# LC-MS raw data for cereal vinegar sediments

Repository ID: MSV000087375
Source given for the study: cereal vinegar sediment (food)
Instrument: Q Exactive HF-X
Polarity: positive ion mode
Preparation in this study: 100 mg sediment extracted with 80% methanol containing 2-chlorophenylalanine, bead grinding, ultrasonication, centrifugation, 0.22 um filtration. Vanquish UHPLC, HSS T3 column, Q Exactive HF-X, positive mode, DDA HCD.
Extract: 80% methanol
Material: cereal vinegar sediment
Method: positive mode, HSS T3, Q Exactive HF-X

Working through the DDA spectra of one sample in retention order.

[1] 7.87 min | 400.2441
strong (>30%): 70.0660 [C4H8N+] 86.0973 [C5H12N+] 144.1025 [C7H14NO2+] 229.1557 [C11H21N2O3+] 245.1141 [C10H17N2O5+]
medium (5-30%): 72.0816 [C4H10N+] 81.0342 [C5H5O+] 98.0604 [C5H8NO+] 102.0554 [C4H8NO2+] 110.0717 [C5H8N3+] 116.0712 [C5H10NO2+] 128.1075 [C7H14NO+] 140.1435 [C9H18N+] 154.0869 [C8H12NO2+] 156.1752 [C10H22N+] 253.0791 255.1349 [C12H19N2O4+] 257.1860 267.1710 [C14H23N2O3+] 354.1540 382.1264
weak (<5%): 84.0814 [C5H10N+] 97.0291 [C5H5O2+] 126.0552 [C6H8NO2+] 130.0864 [C6H12NO2+] 142.0867 [C7H12NO2+] 241.1556 [C12H21N2O3+] 383.1632
Assignment: C19H34N3O6+; most likely C19H33N3O6 as [M+H]+. No structure assigned.

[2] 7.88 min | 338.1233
strong (>30%): 148.0762 [C9H10NO+] 228.1028 [C14H14NO2+] 292.1191 [C15H18NO5+ loss of CH2O2]
medium (5-30%): 97.0292 [C5H5O2+] 120.0814 [C8H10N+] 131.0497 [C9H7O+] 132.0814 [C9H10N+] 143.0583 166.0870 [C9H12NO2+] 176.0713 [C10H10NO2+] 178.0871 [C10H12NO2+] 194.0819 [C10H12NO3+] 198.0919 [C13H12NO+] 200.1080 [C13H14NO+] 244.0977 [C14H14NO3+ loss of C2H6O4] 246.1134 [C14H16NO3+ loss of C2H4O4] 264.1237 [C14H18NO4+ loss of C2H2O3] 274.1083 [C15H16NO4+ loss of CH2O2 + H2O] 302.1024 338.1223 [precursor]
weak (<5%): 91.0549 [C7H7+] 125.0479 127.0397 144.1020 160.0765 [C10H10NO+] 210.0926 256.0974 293.1213
Assignment: Composition C16H20NO7+; not identified further.

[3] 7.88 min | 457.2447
strong (>30%): 70.0660 [C4H8N+] 213.1241 [C10H17N2O3+]
medium (5-30%): 72.0816 [C4H10N+] 86.0972 [C5H12N+] 116.0712 [C5H10NO2+] 183.1498 [C10H19N2O+] 217.1344 [C13H17N2O+] 245.1308
weak (<5%): 120.0814 [C8H10N+] 184.1536 211.1454 360.1906
Assignment: Composition C24H33N4O5+; not identified further.

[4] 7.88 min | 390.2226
strong (>30%): 70.0660 [C4H8N+] 86.0972 [C5H12N+] 118.0505 [C4H8NO3+] 136.0762 [C8H10NO+] 181.0975 [C9H13N2O2+] 182.0819 [C9H12NO3+] 231.1350 [C10H19N2O4+]
medium (5-30%): 72.0817 [C4H10N+] 81.0341 [C5H5O+] 145.0614 [C5H9N2O3+] 148.0764 [C9H10NO+] 162.0908 209.0929 [C10H13N2O3+] 372.1529
weak (<5%): 84.0449 [C4H6NO+] 110.0718 116.0714 120.0812 [C8H10N+] 132.1024 [C6H14NO2+] 144.1023 165.0563 [C9H9O3+] 174.1128 180.1030 213.1246 240.1239 345.1468 354.0969 372.1088
Assignment: C17H32N3O7+; most likely C17H31N3O7 as [M+H]+. No structure assigned.

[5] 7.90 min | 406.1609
strong (>30%): 84.0452 [C4H6NO+] 120.0813 [C8H10N+] 166.0869 [C9H12NO2+]
medium (5-30%): 70.0660 [C4H8N+] 72.0816 [C4H10N+] 86.0972 [C5H12N+] 102.0555 [C4H8NO2+] 110.0719 [C5H8N3+] 116.0713 [C5H10NO2+] 129.0666 [C5H9N2O2+] 149.0600 [C9H9O2+] 150.0918 [C9H12NO+] 167.0818 [C8H11N2O2+] 195.0771 [C9H11N2O3+] 213.0878 [C9H13N2O4+] 231.1148 [C13H15N2O2+] 241.0816 277.1201 [C14H17N2O4+]
weak (<5%): 81.0342 97.0290 130.0505 130.0871 177.0556 197.1298 247.1456 262.1917 263.1393 [C14H19N2O3+] 388.1385
Assignment: Composition C19H24N3O7+; not identified further.

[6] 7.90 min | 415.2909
strong (>30%): 70.0660 [C4H8N+] 86.0972 [C5H12N+] 129.1028 [C6H13N2O+] 171.1135 [C8H15N2O2+] 284.1978 [C14H26N3O3+]
medium (5-30%): 72.0818 [C4H10N+] 81.0341 [C5H5O+] 84.0816 [C5H10N+] 110.0717 [C5H8N3+] 111.0447 [C6H7O2+] 116.0712 [C5H10NO2+] 126.0918 [C7H12NO+] 153.1030 [C8H13N2O+] 158.1185 [C8H16NO2+] 177.0553 [C10H9O3+] 197.1653 [C11H21N2O+] 199.1812 [C11H23N2O+] 239.1037 245.1867 [C12H25N2O3+] 256.2030 [C13H26N3O2+] 266.1873 [C14H24N3O2+] 302.1223 397.1382 397.1849
weak (<5%): 84.0450 [C4H6NO+] 159.1218 273.1615 369.1477
Assignment: C20H39N4O5+; most likely C20H38N4O5 as [M+H]+. No structure assigned.

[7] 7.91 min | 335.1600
strong (>30%): 178.0869 [C10H12NO2+] 289.1203 [C15H17N2O4+ loss of C2H6O] 335.1616 [precursor]
medium (5-30%): 70.0660 [C4H8N+] 84.0451 [C4H6NO+] 120.0813 [C8H10N+] 132.0812 [C9H10N+] 147.0922 [C9H11N2+] 179.0902 186.0920 [C12H12NO+] 192.1024 [C11H14NO2+] 243.1135 [C14H15N2O2+ loss of C3H8O3] 271.1096 [C15H15N2O3+ loss of C2H8O2]
weak (<5%): 72.0815 86.0974 116.0711 121.0655 142.0867 143.1185 [C7H15N2O+] 164.0706 183.0926 221.0925 261.1236 276.1339 287.1393 289.1554 317.1144 317.1520 [C17H21N2O4+ loss of H2O]
Assignment: C17H23N2O5+; most likely C17H22N2O5 as [M+H]+. No structure assigned. Class: Carboxylic acids and derivatives.

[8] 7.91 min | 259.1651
strong (>30%): 114.0920 [C6H12NO+] 163.0759 [C10H11O2+ loss of C2H12N2O2] 164.0793
medium (5-30%): 72.0816 [C4H10N+] 86.0972 [C5H12N+] 118.0505 [C4H8NO3+] 118.0869 [C5H12NO2+] 135.0444 [C8H7O2+] 136.0480 142.0868 [C7H12NO2+]
weak (<5%): 70.0659 81.0344 84.0452 110.0717 112.0763 120.0814 130.0869 165.0820 217.0854 232.0978 241.1346
Assignment: C12H23N2O4+; most likely C12H22N2O4 as [M+H]+. No structure assigned. Class: Carboxylic acids and derivatives.

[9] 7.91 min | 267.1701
strong (>30%): 154.0867 [C8H12NO2+] 221.1656 [C13H21N2O+ loss of CH2O2] 224.1290 [C12H18NO3+ loss of C2H5N] 267.1712 [precursor]
medium (5-30%): 70.0660 [C4H8N+] 73.0291 [C3H5O2+] 74.0609 [C3H8NO+] 86.0972 [C5H12N+] 90.0560 [C3H8NO2+] 120.0810 [C8H10N+] 126.0919 [C7H12NO+] 137.0604 [C8H9O2+] 147.0921 [C9H11N2+] 154.0501 [C7H8NO3+] 157.0613 [C6H9N2O3+] 166.0871 [C9H12NO2+] 168.0667 [C8H10NO3+ loss of C6H13N] 177.1028 [C10H13N2O+ loss of C4H10O2] 178.1234 [C11H16NO+ loss of C3H7NO2] 179.0696 189.1039 [C11H13N2O+ loss of C3H10O2] 193.1341 [C11H17N2O+ loss of C3H6O2] 207.1134 [C11H15N2O2+ loss of C3H8O] 221.1297 [C12H17N2O2+ loss of C2H6O] 239.1410 [C12H19N2O3+ loss of C2H4] 249.1233 249.1595 250.1082
Assignment: Composition C14H23N2O3+; not identified further.

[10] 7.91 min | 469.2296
strong (>30%): 86.0972 [C5H12N+] 116.0712 [C5H10NO2+]
medium (5-30%): 70.0659 [C4H8N+] 241.0826 [C10H13N2O5+]
weak (<5%): 213.0876 229.1558 [C11H21N2O3+]
Assignment: Composition C21H33N4O8+; not identified further. Class: Polypeptides.

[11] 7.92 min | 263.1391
strong (>30%): 70.0659 [C4H8N+] 245.1290 [C14H17N2O2+ loss of H2O] 263.1403 [precursor]
medium (5-30%): 116.0712 [C5H10NO2+] 120.0813 [C8H10N+] 136.0763 [C8H10NO+] 201.1028 [C12H13N2O+ loss of C2H6O2] 245.0935
weak (<5%): 72.0815 86.0970 96.0452 111.0444 132.0809 135.0920 147.0921 153.1394 186.0782 189.0547 199.0884 [C12H11N2O+ loss of C2H8O2] 217.1017 218.0822 246.1329
Assignment: Composition C14H19N2O3+; not identified further. Class: Carboxylic acids and derivatives.

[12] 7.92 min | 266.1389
strong (>30%): 81.0343 [C5H5O+] 266.1396 [precursor]
medium (5-30%): 70.0661 [C4H8N+] 72.0816 [C4H10N+] 86.0974 [C5H12N+] 124.0399 [C6H6NO2+] 154.0868 [C8H12NO2+] 177.0551 [C10H9O3+ loss of C4H11NO] 178.0871 [C10H12NO2+ loss of C4H8O2] 207.1142 220.0971 [C12H14NO3+ loss of C2H6O] 220.1338 [C13H18NO2+ loss of CH2O2] 221.1656 224.1291 [C12H18NO3+ loss of C2H2O] 248.0931 248.1271 249.1261
weak (<5%): 74.0608 [C3H8NO+] 152.0715 [C8H10NO2+] 154.0503 [C7H8NO3+] 165.1034 166.0870 [C9H12NO2+] 177.1034 178.1237 [C11H16NO+ loss of C3H4O3] 206.1180 [C12H16NO2+ loss of C2H4O2] 221.1299 238.1077 [C12H16NO4+ loss of C2H4] 248.0578
Assignment: Composition C14H20NO4+; not identified further.

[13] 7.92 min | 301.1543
strong (>30%): 144.1024 [C7H14NO2+] 241.1344 [C15H17N2O+ loss of C2H4O2] 301.1546 [precursor]
medium (5-30%): 70.0659 [C4H8N+] 81.0342 [C5H5O+] 86.0973 [C5H12N+] 88.0401 [C3H6NO2+] 98.0607 [C5H8NO+] 116.0712 [C5H10NO2+] 142.0504 [C6H8NO3+] 142.1231 [C8H16NO+] 209.1292 [C11H17N2O2+ loss of C6H4O] 255.1358
weak (<5%): 72.0817 84.0452 98.0970 [C6H12N+] 132.1023 158.0816 170.0458 181.1339 [C10H17N2O+] 228.1029 [C14H14NO2+ loss of C3H7NO] 229.0977 [C13H13N2O2+ loss of C4H8O] 237.1264 242.1384 255.1696 283.1089 284.0930 284.1296
Assignment: Level 4: C17H21N2O3+.

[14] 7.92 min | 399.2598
strong (>30%): 70.0660 [C4H8N+] 86.0972 [C5H12N+] 116.0712 [C5H10NO2+] 229.1556 [C11H21N2O3+] 353.1516
medium (5-30%): 72.0816 [C4H10N+] 81.0341 [C5H5O+] 110.0720 [C5H8N3+] 144.1024 [C7H14NO2+] 147.0912 155.0819 [C7H11N2O2+] 171.1135 [C8H15N2O2+] 177.1028 [C10H13N2O+] 183.1496 [C10H19N2O+] 187.1084 [C8H15N2O3+] 195.1123 197.0927 [C9H13N2O3+] 211.1451 [C11H19N2O2+] 286.1775 [C13H24N3O4+] 381.1475
weak (<5%): 97.0285 [C5H5O2+] 120.0812 [C8H10N+] 128.0704 [C6H10NO2+] 130.0858 158.0959 189.1223 196.0751 225.0863
Assignment: C19H35N4O5+; most likely C19H34N4O5 as [M+H]+. No structure assigned. Class: Polypeptides.
Structure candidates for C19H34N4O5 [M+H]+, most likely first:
- CCC(C)C(NC(=O)CN)C(=O)NC(C(=O)N1CCCC1C(=O)O)C(C)CC (in silico): 7%
- CCC(C)C(NC(=O)CN)C(=O)NC(CC(C)C)C(=O)N1CCCC1C(=O)O (in silico): 6%
- something else: 87%

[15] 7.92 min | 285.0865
strong (>30%): 257.0927 [C14H13N2O3+ loss of CO] 267.0773 [C15H11N2O3+ loss of H2O] 285.0873 [precursor]
medium (5-30%): 70.0660 72.0815 86.0972 105.0703 [C8H9+] 126.0555 [C6H8NO2+] 142.1598 144.1025 152.1073 172.0612 177.1032 195.1133 229.1555 239.0831 [C14H11N2O2+ loss of CH2O2] 239.1412 249.0667 [C15H9N2O2+ loss of 2 H2O] 253.0864 267.1307
weak (<5%): 81.0343 [C5H5O+] 126.1279 128.1073 196.1169 197.1185 257.1855 267.2024 268.0784
Assignment: Ion formula probably C15H13N2O4+.

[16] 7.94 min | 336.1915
strong (>30%): 143.1183 [C7H15N2O+] 144.1024 [C7H14NO2+] 147.0921 [C9H11N2+] 276.1352 [C14H18N3O3+ loss of C3H8O]
medium (5-30%): 70.0660 [C4H8N+] 72.0816 [C4H10N+] 86.0972 [C5H12N+] 120.0813 [C8H10N+] 149.1079 [C9H13N2+] 166.0869 [C9H12NO2+] 178.0869 [C10H12NO2+] 179.0903 290.1234 294.1459 [C14H20N3O4+ loss of C3H6] 318.1818 [C17H24N3O3+ loss of H2O]
weak (<5%): 76.0400 [C2H6NO2+] 84.0452 98.0973 114.0556 135.0922 142.0505 [C6H8NO3+] 148.0956 171.1134 [C8H15N2O2+] 187.0959 248.1415 313.1074 318.1370 336.1913 [precursor]
Assignment: C17H26N3O4+; most likely C17H25N3O4 as [M+H]+. No structure assigned.

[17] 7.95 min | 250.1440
strong (>30%): 148.0762 [C9H10NO+] 204.1392 [C13H18NO+ loss of CH2O2] 250.1447 [precursor]
medium (5-30%): 69.0707 [C5H9+] 136.0760 [C8H10NO+] 145.0654 [C10H9O+] 177.0551 [C10H9O3+ loss of C4H11N] 182.0819 [C9H12NO3+ loss of C5H8] 194.0816 [C10H12NO3+ loss of C4H8] 204.1059 232.1327
weak (<5%): 70.0660 [C4H8N+] 72.0816 [C4H10N+] 81.0341 [C5H5O+] 84.0451 [C4H6NO+] 121.0652 [C8H9O+] 147.0923 162.0561 [C9H8NO2+ loss of C5H12O] 162.0919 [C10H12NO+ loss of C4H8O2] 176.0700 187.1120 [C13H15O+ loss of CH5NO2] 204.0666 208.0979 [C11H14NO3+ loss of C3H6] 222.0754 222.1135 [C12H16NO3+ loss of C2H4] 232.0618 232.0982 233.0441
Assignment: Composition C14H20NO3+; not identified further.

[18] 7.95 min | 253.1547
strong (>30%): 128.1075 [C7H14NO+] 154.0868 [C8H12NO2+ loss of C5H9NO] 253.1558 [precursor]
medium (5-30%): 70.0660 [C4H8N+] 72.0816 [C4H10N+] 81.0344 [C5H5O+] 112.0764 [C6H10NO+] 152.1072 [C9H14NO+] 166.0865 [C9H12NO2+ loss of C4H9NO] 167.1181 [C9H15N2O+ loss of C4H6O2] 188.0716 193.0986 [C10H13N2O2+ loss of C3H8O] 198.0920 207.1136 [C11H15N2O2+ loss of C2H6O] 208.0970 [C11H14NO3+ loss of C2H7N] 225.1598 [C12H21N2O2+ loss of CO] 226.0872 235.1091 235.1469 236.0926
weak (<5%): 83.0497 [C5H7O+] 90.0554 [C3H8NO2+] 140.0707 [C7H10NO2+] 190.0867 [C11H12NO2+ loss of C2H9NO] 211.0749 211.1453 [C11H19N2O2+ loss of C2H2O] 218.0812 236.1272
Assignment: Composition C13H21N2O3+; not identified further.

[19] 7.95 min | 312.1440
strong (>30%): 312.1450 [precursor]
medium (5-30%): 70.0660 [C4H8N+] 72.0817 [C4H10N+] 81.0343 [C5H5O+] 86.0972 [C5H12N+] 97.0291 [C5H5O2+] 109.0291 [C6H5O2+] 138.0918 [C8H12NO+] 150.0918 [C9H12NO+] 151.0394 [C8H7O3+] 152.1072 [C9H14NO+] 168.1024 [C9H14NO2+] 188.0838 [C12H12O2+•] 198.0764 [C9H12NO4+] 218.0816 [C12H12NO3+ loss of C3H10O3] 248.1287 [C14H18NO3+ loss of CH2O2 + H2O] 294.1334 295.1068
weak (<5%): 96.0452 [C5H6NO+] 105.0705 [C8H9+] 159.0806 [C11H11O+] 174.0553 180.0665 [C9H10NO3+] 187.0761 [C12H11O2+] 230.1180 [C14H16NO2+ loss of CH6O4] 258.1125 266.1299 289.1349
Assignment: C15H22NO6+; most likely C15H21NO6 as [M+H]+. No structure assigned.

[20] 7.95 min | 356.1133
strong (>30%): 201.0553 [C12H9O3+]
medium (5-30%): 70.0660 [C4H8N+] 72.0816 [C4H10N+] 81.0344 [C5H5O+] 86.0973 96.0452 [C5H6NO+] 97.0293 [C5H5O2+] 192.1023 [C11H14NO2+] 211.1450 212.1479 219.0659 [C12H11O4+] 250.0858 261.0762 [C14H13O5+ loss of C5H5NO] 268.0981 [C16H14NO3+ loss of C3H4O3] 278.1389 292.1209 296.0923 [C17H14NO4+ loss of C2H4O2] 310.1867 312.1227 320.1713 356.1136 [precursor]
weak (<5%): 84.0451 [C4H6NO+] 111.0446 [C6H7O2+] 140.1437 213.1316 227.1030 310.1120 338.1046 [C19H16NO5+ loss of H2O]
Assignment: C19H18NO6+ fits the precursor and fragments; [M+H]+ of C19H17NO6. Structure not assigned.
